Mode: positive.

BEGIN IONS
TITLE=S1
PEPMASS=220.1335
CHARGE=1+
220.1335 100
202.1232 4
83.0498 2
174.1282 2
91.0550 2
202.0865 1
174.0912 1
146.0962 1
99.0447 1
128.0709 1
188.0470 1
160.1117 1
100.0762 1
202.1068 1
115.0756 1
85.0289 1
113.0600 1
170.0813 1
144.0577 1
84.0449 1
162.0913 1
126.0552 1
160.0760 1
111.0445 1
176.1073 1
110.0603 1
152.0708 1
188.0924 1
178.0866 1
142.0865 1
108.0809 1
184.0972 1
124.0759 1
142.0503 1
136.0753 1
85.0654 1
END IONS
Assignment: Ion formula C13H18NO2+; adduct and structure open. Confidence 1.00. Retention time: 0.7 min.
Peak formulas, by exact mass: 83.0498 C5H7O+ loss of C8H11NO; 84.0449 C4H6NO+ loss of C9H12O; 85.0289 C4H5O2+ loss of C9H13N; 85.0654 C5H9O+ loss of C8H9NO; 91.0550 C7H7+ loss of C6H11NO2; 99.0447 C5H7O2+ loss of C8H11N; 100.0762 C5H10NO+ loss of C8H8O; 108.0809 C7H10N+ loss of C6H8O2; 110.0603 C6H8NO+ loss of C7H10O; 111.0445 C6H7O2+ loss of C7H11N; 113.0600 C6H9O2+ loss of C7H9N; 115.0756 C6H11O2+ loss of C7H7N; 124.0759 C7H10NO+ loss of C6H8O; 126.0552 C6H8NO2+ loss of C7H10; 128.0709 C6H10NO2+ loss of C7H8; 136.0753 C8H10NO+ loss of C5H8O; 142.0865 C7H12NO2+ loss of C6H6; 144.0577 C10H8O+•; 146.0962 C10H12N+ loss of C3H6O2; 152.0708 C8H10NO2+ loss of C5H8; 160.0760 C10H10NO+ loss of C3H8O; 160.1117 C11H14N+ loss of C2H4O2; 162.0913 C10H12NO+ loss of C3H6O; 174.0912 C11H12NO+ loss of C2H6O; 174.1282 C12H16N+ loss of CH2O2; 176.1073 C11H14NO+ loss of C2H4O; 178.0866 C10H12NO2+ loss of C3H6; 202.1232 C13H16NO+ loss of H2O; 220.1335 C13H18NO2+ (precursor)

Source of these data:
Source given for the study: environmental samples
Mass spectrometer: Q Exactive
Preparation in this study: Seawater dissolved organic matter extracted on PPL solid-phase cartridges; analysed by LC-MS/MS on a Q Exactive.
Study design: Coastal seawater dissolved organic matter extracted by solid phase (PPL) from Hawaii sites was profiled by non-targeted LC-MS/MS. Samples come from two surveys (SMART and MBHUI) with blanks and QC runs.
Run details: extract: PPL solid phase extraction; material: seawater dissolved organic matter (PPL extract); setting: coastal survey (MBHUI)
Project: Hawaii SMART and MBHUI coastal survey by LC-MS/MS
Keywords: DOM, Hawaii, Non-targeted LC-MS/MS
Accession: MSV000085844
